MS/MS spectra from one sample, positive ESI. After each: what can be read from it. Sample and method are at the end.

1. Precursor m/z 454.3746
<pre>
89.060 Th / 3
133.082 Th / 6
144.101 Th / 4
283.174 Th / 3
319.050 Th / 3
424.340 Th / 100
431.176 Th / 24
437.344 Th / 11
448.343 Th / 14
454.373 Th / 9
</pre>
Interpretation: No confident match or formula. Retention time: 1.3 min.

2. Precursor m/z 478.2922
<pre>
62.063 Th / 3
133.089 Th / 4
149.022 Th / 4 C8H5O3+
161.137 Th / 4
173.019 Th / 4
239.149 Th / 3
283.174 Th / 11
337.272 Th / 60 C21H37O3+
417.242 Th / 6 C21H38O6P+ loss of C2H7NO
424.341 Th / 100
431.173 Th / 25
448.339 Th / 26
449.352 Th / 4
454.373 Th / 8
460.279 Th / 11 C23H43NO6P+ loss of H2O
467.281 Th / 6
467.376 Th / 8
478.290 Th / 67 C23H45NO7P+ precursor
</pre>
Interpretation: LPE 18:2, C23H44NO7P, [M+H]+; lysophosphatidylethanolamine by its class-specific fragments. Retention time: 1.3 min.

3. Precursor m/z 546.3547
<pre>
104.108 Th / 3 C5H14NO+
125.000 Th / 1
184.074 Th / 19 C5H15NO4P+
313.274 Th / 1 C19H37O3+
459.248 Th / 10 C23H40O7P+ loss of C5H13N
518.322 Th / 16 C26H49NO7P+ loss of C2H4
521.342 Th / 8
528.344 Th / 5 C28H51NO6P+ loss of H2O
544.614 Th / 1
546.356 Th / 100 C28H53NO7P+ precursor
</pre>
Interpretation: Lipid: LPC 20:3 (C28H52NO7P, [M+H]+). Retention time: 1.6 min.

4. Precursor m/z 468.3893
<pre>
89.061 Th / 5
133.086 Th / 15
177.113 Th / 9
195.123 Th / 2
239.150 Th / 2
283.176 Th / 82 C12H27O7+
400.342 Th / 35 C23H46NO4+ loss of CH8O3
451.364 Th / 20 C24H51O7+ loss of NH3
468.390 Th / 100 C24H54NO7+ precursor
</pre>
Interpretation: Ion formula C24H54NO7+; adduct and structure open. Confidence 1.00. Retention time: 1.6 min.

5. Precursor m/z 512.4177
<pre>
89.061 Th / 3
125.000 Th / 1
133.087 Th / 11 C6H13O3+
177.113 Th / 5 C8H17O4+
184.074 Th / 13
221.139 Th / 1
239.149 Th / 1
283.176 Th / 2
313.274 Th / 2
327.203 Th / 49 C14H31O8+
478.329 Th / 4
495.390 Th / 10 C26H55O8+ loss of NH3
496.340 Th / 11
512.417 Th / 100 C26H58NO8+ precursor
</pre>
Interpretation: Ion C26H58NO8+, likely [M+NH4]+ of C26H54O8; structure open. Confidence 0.98. Retention time: 1.7 min.
Possible structures for C26H54O8 [M+NH4]+ (probability): 0.24 Dodecylheptaglycol, CCCCCCCCCCCCOCCOCCOCCOCCOCCOCCOCCO; 0.04 CCCCCCCCCCC(C)OCCOCCOCCOCCOCCOCCOCCO (in silico); 0.04 CCCCCCCC(CCCC)OCCOCCOCCOCCOCCOCCOCCO; 0.68 none of these

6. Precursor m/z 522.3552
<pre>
86.097 Th / 1
104.108 Th / 6 C5H14NO+
125.000 Th / 1
184.073 Th / 33 C5H15NO4P+
258.110 Th / 1
339.289 Th / 1
426.358 Th / 1
457.149 Th / 1
504.345 Th / 12 C26H51NO6P+ loss of H2O
510.356 Th / 6
520.687 Th / 1
522.354 Th / 100 C26H53NO7P+ precursor
</pre>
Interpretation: LPC 18:1, C26H52NO7P, [M+H]+; lysophosphatidylcholine by its class-specific fragments. Retention time: 1.9 min.

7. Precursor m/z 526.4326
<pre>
89.061 Th / 4
133.086 Th / 11
177.112 Th / 5
221.138 Th / 1
239.149 Th / 1
283.175 Th / 2
327.202 Th / 48 C14H31O8+
376.319 Th / 1
509.405 Th / 8 C27H57O8+ loss of NH3
526.432 Th / 100 C27H60NO8+ precursor
</pre>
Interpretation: Ion C27H60NO8+, likely [M+NH4]+ of C27H56O8; structure open. Class: Organooxygen compounds. Confidence 0.92. Retention time: 2.0 min.

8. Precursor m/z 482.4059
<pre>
89.061 Th / 7
104.107 Th / 2
133.086 Th / 13
177.112 Th / 7
195.122 Th / 2
239.148 Th / 2
283.176 Th / 70 C12H27O7+
335.294 Th / 2
352.321 Th / 3
465.379 Th / 16 C25H53O7+ loss of NH3
482.403 Th / 100 C25H56NO7+ precursor
</pre>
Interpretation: Ion C25H56NO7+, likely [M+NH4]+ of C25H52O7; structure open. Class: Organooxygen compounds. Confidence 0.94. Retention time: 2.1 min.
Possible structures for C25H52O7 [M+NH4]+ (probability): 0.22 CCCCCCCCCCCCCOCCOCCOCCOCCOCCOCCO; 0.10 CCCCCCCCCCCC(C)OCCOCCOCCOCCOCCOCCO (in silico); 0.68 none of these

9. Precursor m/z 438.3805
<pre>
89.060 Th / 8
133.086 Th / 20
151.096 Th / 2
177.112 Th / 5
195.121 Th / 2
239.149 Th / 100 C10H23O6+
421.352 Th / 35 C23H49O6+ loss of NH3
438.379 Th / 68 C23H52NO6+ precursor
</pre>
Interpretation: Ion C23H52NO6+, likely [M+NH4]+ of C23H48O6; structure open. Confidence 0.98. Retention time: 2.2 min.
Possible structures for C23H48O6 [M+NH4]+ (probability): 0.20 2-[2-[2-[2-(2-tridecoxyethoxy)ethoxy]ethoxy]ethoxy]ethanol, CCCCCCCCCCCCCOCCOCCOCCOCCOCCO; 0.08 CCCCCCCCCCCC(C)OCCOCCOCCOCCOCCO (in silico); 0.03 CC(C)CC(C)CCCC(C)CCOCCOCCOCCOCCOCCO; 0.69 none of these

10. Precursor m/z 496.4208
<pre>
89.061 Th / 7
133.085 Th / 20
177.111 Th / 10
184.073 Th / 4
195.123 Th / 2
235.149 Th / 4
239.148 Th / 2
283.175 Th / 76 C12H27O7+
321.208 Th / 2
327.228 Th / 5
331.146 Th / 3
339.221 Th / 13
341.306 Th / 10
381.269 Th / 6
464.315 Th / 2
479.394 Th / 17 C26H55O7+ loss of NH3
482.326 Th / 10
496.421 Th / 100 C26H58NO7+ precursor
</pre>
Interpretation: Ion C26H58NO7+, likely [M+NH4]+ of C26H54O7; structure open. Confidence 0.95. Retention time: 2.5 min.
Possible structures for C26H54O7 [M+NH4]+ (probability): 0.30 3,6,9,12,15,18-Hexaoxadotriacontan-1-ol, CCCCCCCCCCCCCCOCCOCCOCCOCCOCCOCCO; 0.07 CCCCCCCCCCCCC(C)OCCOCCOCCOCCOCCOCCO (in silico); 0.63 none of these

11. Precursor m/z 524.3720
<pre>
86.098 Th / 2
104.108 Th / 8 C5H14NO+
125.000 Th / 3 C2H6O4P+
184.074 Th / 42 C5H15NO4P+
258.111 Th / 2
283.177 Th / 3
341.306 Th / 4 C21H41O3+
447.288 Th / 1
479.395 Th / 1
496.421 Th / 5
506.363 Th / 30 C26H53NO6P+ loss of H2O
522.698 Th / 3
524.372 Th / 100 C26H55NO7P+ precursor
</pre>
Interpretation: [M+H]+ of LPC 18:0, C26H54NO7P (rule-based lipid annotation). Retention time: 2.5 min.

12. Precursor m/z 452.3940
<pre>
89.060 Th / 8
133.086 Th / 22
151.096 Th / 3
177.112 Th / 6
195.122 Th / 8 C8H19O5+
239.149 Th / 100 C10H23O6+
391.341 Th / 9 C22H47O5+ loss of C2H7NO
408.368 Th / 6
413.323 Th / 21
435.367 Th / 32 C24H51O6+ loss of NH3
452.395 Th / 70 C24H54NO6+ precursor
</pre>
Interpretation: Ion C24H54NO6+, likely [M+NH4]+ of C24H50O6; structure open. Class: Organooxygen compounds. Confidence 0.96. Retention time: 2.6 min.
Possible structures for C24H50O6 [M+NH4]+ (probability): 0.43 CCCCCCCCCCCCCCOCCOCCOCCOCCOCCO; 0.05 CCCCCCCCCCCCC(C)OCCOCCOCCOCCOCCO (in silico); 0.52 none of these

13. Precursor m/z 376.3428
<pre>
57.071 Th / 5
71.087 Th / 3
85.101 Th / 2
123.117 Th / 2
249.256 Th / 3
267.267 Th / 25 C18H35O+
285.276 Th / 5 C18H37O2+ loss of C3H9NO2
298.309 Th / 48 C19H40NO+ loss of C2H6O3
341.305 Th / 100 C21H41O3+ loss of H2O + NH3
359.315 Th / 57 C21H43O4+ loss of NH3
365.136 Th / 2
365.324 Th / 24
376.344 Th / 9 C21H46NO4+ precursor
</pre>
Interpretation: Ion formula C21H46NO4+; adduct and structure open. Confidence 1.00. Retention time: 3.7 min.

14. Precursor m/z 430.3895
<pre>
156.137 Th / 4 C9H18NO+
174.148 Th / 13 C9H20NO2+
297.278 Th / 15 C19H37O2+
412.377 Th / 1 C25H50NO3+ loss of H2O
413.361 Th / 1
430.389 Th / 100 C25H52NO4+ precursor
</pre>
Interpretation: Ion C25H52NO4+, likely [M+H]+ of C25H51NO4; structure open. Confidence 0.98. Retention time: 4.3 min.
Possible structures for C25H51NO4 [M+H]+ (probability): 0.17 CCCCCCCCCCCCCCCC(=O)OC(C)CN(CC(C)O)CC(C)O (in silico); 0.83 none of these

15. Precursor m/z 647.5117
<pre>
125.000 Th / 3
184.072 Th / 98 C5H15NO4P+
338.340 Th / 6 C22H44NO+
340.347 Th / 7
344.349 Th / 18
360.323 Th / 99
383.331 Th / 25
383.400 Th / 48 C24H51N2O+
647.511 Th / 100 C35H72N2O6P+ precursor
</pre>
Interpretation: [M+H]+ of SM 30:1;O2, C35H71N2O6P (rule-based lipid annotation). Retention time: 4.5 min.

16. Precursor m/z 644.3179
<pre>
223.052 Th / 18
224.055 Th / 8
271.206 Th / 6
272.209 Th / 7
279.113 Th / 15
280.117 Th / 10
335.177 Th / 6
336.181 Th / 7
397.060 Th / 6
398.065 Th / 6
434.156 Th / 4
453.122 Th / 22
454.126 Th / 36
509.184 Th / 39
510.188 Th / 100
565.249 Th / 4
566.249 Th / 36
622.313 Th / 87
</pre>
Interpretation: No annotation. Retention time: 4.7 min.

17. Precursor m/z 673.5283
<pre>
184.073 Th / 68 C5H15NO4P+
510.190 Th / 1
622.314 Th / 3
623.317 Th / 19
644.296 Th / 40
645.329 Th / 3
668.374 Th / 23
673.528 Th / 100 C37H74N2O6P+ precursor
</pre>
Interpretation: Fragments are those of a sphingomyelin. Mass fits SM 32:2;O2, C37H73N2O6P, as [M+H]+. Retention time: 4.7 min.

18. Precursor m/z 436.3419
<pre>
113.136 Th / 3
149.023 Th / 100 C8H5O3+
167.034 Th / 14 C8H7O4+
191.070 Th / 6 C11H11O3+
209.079 Th / 8 C11H13O4+
279.158 Th / 12 C16H23O4+
301.138 Th / 2
352.359 Th / 11 C23H46NO+ loss of C3O3
383.330 Th / 8
390.051 Th / 2
391.283 Th / 40 C24H39O4+ loss of C2H7N
413.266 Th / 55
436.341 Th / 16 C26H46NO4+ precursor
</pre>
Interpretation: Ion formula C26H46NO4+; adduct and structure open. Possibly formed in the source. Confidence 0.93. Retention time: 5.2 min.

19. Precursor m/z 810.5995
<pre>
149.023 Th / 18 C8H5O3+
167.033 Th / 7 C8H7O4+
184.072 Th / 73 C5H15NO4P+
209.082 Th / 8 C11H13O4+
279.159 Th / 11 C16H23O4+
352.355 Th / 11 C23H46NO+
383.332 Th / 7 C27H43O+
391.281 Th / 45 C24H39O4+
413.265 Th / 58
436.347 Th / 20
478.379 Th / 7
639.451 Th / 7
697.508 Th / 7
698.526 Th / 44 C43H73NO4P+
752.520 Th / 8 C42H75NO8P+ loss of C4H10
758.567 Th / 100 C42H81NO8P+ loss of C4H4
792.589 Th / 34 C46H83NO7P+ loss of H2O
810.600 Th / 48 C46H85NO8P+ precursor
</pre>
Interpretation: phosphatidylcholine; PC 38:4; C46H84NO8P; [M+H]+. Retention time: 5.2 min.

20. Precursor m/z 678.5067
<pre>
184.072 Th / 100 C5H15NO4P+
185.075 Th / 4
445.370 Th / 5
678.506 Th / 60 C36H73NO8P+ precursor
</pre>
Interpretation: Lipid: PC 28:0 (C36H72NO8P, [M+H]+). Retention time: 5.6 min.

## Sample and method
Species: Homo sapiens
Run details: material: plasma
Dataset: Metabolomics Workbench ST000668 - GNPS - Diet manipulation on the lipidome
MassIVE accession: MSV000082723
